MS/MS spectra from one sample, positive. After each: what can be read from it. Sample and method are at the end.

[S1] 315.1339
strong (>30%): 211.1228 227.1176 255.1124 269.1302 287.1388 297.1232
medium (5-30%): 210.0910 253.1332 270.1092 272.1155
Likely formula C17H18N2O4 ([M+H]+, ion C17H19N2O4+). Estimated probability 0.94. Elutes at 9.2 min.
Structure candidates for C17H18N2O4 [M+H]+, most likely first: C=CC1=C(C)C(=O)NC1=Cc1[nH]c(C=O)c(CCC(=O)O)c1C 18%; C=CC1=C(C)C(=Cc2[nH]c(C=O)c(CCC(=O)O)c2C)NC1=O 9%; none of these 73%
Peak formulas, by exact mass: 210.0910: C14H12NO+ (C3H7NO3 lost); 211.1228: C14H15N2+ (C3H4O4 lost); 227.1176: C14H15N2O+ (C3H4O3 lost); 253.1332: C16H17N2O+ (CH2O3 lost); 255.1124: C15H15N2O2+ (C2H4O2 lost); 272.1155: C15H16N2O3+•; 287.1388: C16H19N2O3+ (CO lost); 297.1232: C17H17N2O3+ (H2O lost)

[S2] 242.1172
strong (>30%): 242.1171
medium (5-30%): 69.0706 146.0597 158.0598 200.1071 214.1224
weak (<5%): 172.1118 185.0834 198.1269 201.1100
Ion formula C15H16NO2+; adduct and structure open. Estimated probability 0.99. Elutes at 9.0 min.
Peak formulas, by exact mass: 69.0706: C5H9+ (C10H7NO2 lost); 146.0597: C9H8NO+ (C6H8O lost); 158.0598: C10H8NO+ (C5H8O lost); 172.1118: C12H14N+ (C3H2O2 lost); 200.1071: C13H14NO+ (C2H2O lost); 214.1224: C14H16NO+ (CO lost); 242.1171: C15H16NO2+ precursor

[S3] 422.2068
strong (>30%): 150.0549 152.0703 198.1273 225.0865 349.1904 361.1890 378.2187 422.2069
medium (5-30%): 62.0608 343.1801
Likely formula C24H27N3O4 ([M+H]+, ion C24H28N3O4+). Estimated probability 0.91. Elutes at 9.0 min.
Peak formulas, by exact mass: 62.0608: C2H8NO+; 150.0549: C8H8NO2+; 152.0703: C8H10NO2+; 198.1273: C14H16N+; 225.0865: C10H13N2O4+ (C14H15N lost); 343.1801: C23H23N2O+ (CH5NO3 lost); 349.1904: C22H25N2O2+ (C2H3NO2 lost); 361.1890: C23H25N2O2+ (CH3NO2 lost); 378.2187: C23H28N3O2+ (CO2 lost); 422.2069: C24H28N3O4+ precursor

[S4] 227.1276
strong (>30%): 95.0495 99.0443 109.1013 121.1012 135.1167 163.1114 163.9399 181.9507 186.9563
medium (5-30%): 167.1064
Likely formula C12H18O4 ([M+H]+, ion C12H19O4+). Estimated probability 0.95. Elutes at 8.9 min.
Peak formulas, by exact mass: 95.0495: C6H7O+ (C6H12O3 lost); 99.0443: C5H7O2+ (C7H12O2 lost); 109.1013: C8H13+ (C4H6O4 lost); 121.1012: C9H13+ (C3H6O4 lost); 135.1167: C10H15+ (C2H4O4 lost); 163.1114: C11H15O+ (CH2O2 + H2O lost); 167.1064: C10H15O2+ (C2H4O2 lost)

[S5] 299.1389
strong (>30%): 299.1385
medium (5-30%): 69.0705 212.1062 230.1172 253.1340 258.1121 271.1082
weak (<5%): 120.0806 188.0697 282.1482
Ion formula C17H19N2O3+; adduct and structure open. Class: Carboxylic acids and derivatives. Estimated probability 0.99. Elutes at 9.2 min.
Peak formulas, by exact mass: 69.0705: C5H9+; 120.0806: C8H10N+ (C9H9NO3 lost); 188.0697: C11H10NO2+ (C6H9NO lost); 212.1062: C14H14NO+ (C3H5NO2 lost); 230.1172: C14H16NO2+ (C3H3NO lost); 253.1340: C16H17N2O+ (CH2O2 lost); 258.1121: C15H16NO3+ (C2H3N lost); 271.1082: C15H15N2O3+ (C2H4 lost); 299.1385: C17H19N2O3+ precursor

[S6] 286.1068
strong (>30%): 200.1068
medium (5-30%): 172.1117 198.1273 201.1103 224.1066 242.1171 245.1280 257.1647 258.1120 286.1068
Likely formula C16H15NO4 ([M+H]+, ion C16H16NO4+). Estimated probability 0.76. Elutes at 9.0 min.
Peak formulas, by exact mass: 172.1117: C12H14N+ (C4H2O4 lost); 198.1273: C14H16N+ (C2O4 lost); 200.1068: C13H14NO+ (C3H2O3 lost); 224.1066: C15H14NO+ (CH2O3 lost); 242.1171: C15H16NO2+ (CO2 lost); 258.1120: C15H16NO3+ (CO lost); 286.1068: C16H16NO4+ precursor

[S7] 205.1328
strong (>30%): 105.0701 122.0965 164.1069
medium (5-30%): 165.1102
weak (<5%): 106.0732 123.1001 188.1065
Ion formula C12H17N2O+; adduct and structure open. Estimated probability 1.00. Elutes at 9.1 min.
Peak formulas, by exact mass: 105.0701: C8H9+ (C4H8N2O lost); 122.0965: C8H12N+ (C4H5NO lost); 164.1069: C10H14NO+ (C2H3N lost)

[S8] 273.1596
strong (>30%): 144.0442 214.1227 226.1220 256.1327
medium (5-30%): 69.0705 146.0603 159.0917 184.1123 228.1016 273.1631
Ion formula probably C16H21N2O2+. Estimated probability 0.82. Elutes at 9.1 min.
Peak formulas, by exact mass: 69.0705: C5H9+; 144.0442: C9H6NO+ (C7H15NO lost); 146.0603: C9H8NO+ (C7H13NO lost); 159.0917: C10H11N2+ (C6H10O2 lost); 184.1123: C13H14N+ (C3H7NO2 lost); 214.1227: C14H16NO+ (C2H5NO lost); 226.1220: C15H16NO+ (CH5NO lost); 228.1016: C14H14NO2+ (C2H7N lost); 256.1327: C16H18NO2+ (NH3 lost)

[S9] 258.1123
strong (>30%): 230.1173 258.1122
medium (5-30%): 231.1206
Likely formula C15H15NO3 ([M+H]+, ion C15H16NO3+). Estimated probability 0.91. Elutes at 8.9 min.
Structure candidates for C15H15NO3 [M+H]+, most likely first: 3-(3-formyl-2,5-dimethylpyrrol-1-yl)-4-methylbenzoic acid, Cc1ccc(C(=O)O)cc1-n1c(C)cc(C=O)c1C 44%; 4-(3-formyl-2,5-dimethylpyrrol-1-yl)-3-methylbenzoic acid, Cc1cc(C(=O)O)ccc1-n1c(C)cc(C=O)c1C 6%; Cc1ccc(-c2cc(C(=O)O)cc(=O)n2C)cc1C 4%; none of these 46%
Peak formulas, by exact mass: 230.1173: C14H16NO2+ (CO lost); 258.1122: C15H16NO3+ precursor

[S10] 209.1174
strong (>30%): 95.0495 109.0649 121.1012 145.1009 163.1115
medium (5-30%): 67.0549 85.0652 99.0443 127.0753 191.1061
Ion formula C12H17O3+; adduct and structure open. Estimated probability 1.00. Elutes at 9.1 min.
Peak formulas, by exact mass: 67.0549: C5H7+ (C7H10O3 lost); 85.0652: C5H9O+ (C7H8O2 lost); 95.0495: C6H7O+ (C6H10O2 lost); 99.0443: C5H7O2+ (C7H10O lost); 109.0649: C7H9O+ (C5H8O2 lost); 121.1012: C9H13+ (C3H4O3 lost); 127.0753: C7H11O2+ (C5H6O lost); 145.1009: C11H13+ (CH2O2 + H2O lost); 163.1115: C11H15O+ (CH2O2 lost); 191.1061: C12H15O2+ (H2O lost)

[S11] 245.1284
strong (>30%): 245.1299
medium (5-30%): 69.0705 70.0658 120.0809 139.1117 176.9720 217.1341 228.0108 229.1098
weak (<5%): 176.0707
Ion formula C14H17N2O2+; adduct and structure open. Class: Carboxylic acids and derivatives. Estimated probability 1.00. Elutes at 9.2 min.
Structure candidates for C14H16N2O2 [M+H]+, most likely first: cyclo(L-Phe-D-Pro), O=C1NC(Cc2ccccc2)C(=O)N2CCCC12 34%; none of these 66%
Peak formulas, by exact mass: 69.0705: C5H9+ (C9H8N2O2 lost); 70.0658: C4H8N+ (C10H9NO2 lost); 120.0809: C8H10N+ (C6H7NO2 lost); 176.0707: C10H10NO2+ (C4H7N lost); 217.1341: C13H17N2O+ (CO lost); 229.1098: C14H15NO2+•; 245.1299: C14H17N2O2+ precursor

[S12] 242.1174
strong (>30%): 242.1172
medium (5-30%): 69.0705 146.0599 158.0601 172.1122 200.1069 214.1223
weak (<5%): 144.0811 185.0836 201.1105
Ion formula C15H16NO2+; adduct and structure open. Possibly formed in the source. Estimated probability 0.99. Elutes at 9.2 min.
Peak formulas, by exact mass: 69.0705: C5H9+ (C10H7NO2 lost); 144.0811: C10H10N+ (C5H6O2 lost); 146.0599: C9H8NO+ (C6H8O lost); 158.0601: C10H8NO+ (C5H8O lost); 172.1122: C12H14N+ (C3H2O2 lost); 200.1069: C13H14NO+ (C2H2O lost); 214.1223: C14H16NO+ (CO lost); 242.1172: C15H16NO2+ precursor

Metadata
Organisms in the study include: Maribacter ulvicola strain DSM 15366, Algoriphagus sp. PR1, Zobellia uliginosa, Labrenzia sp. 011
Sample metadata: medium: marine broth; extract: SPE with methanol steps (20, 50, 100%)
Data set: SPE extracts of four marine bacteria cultured in marine broth
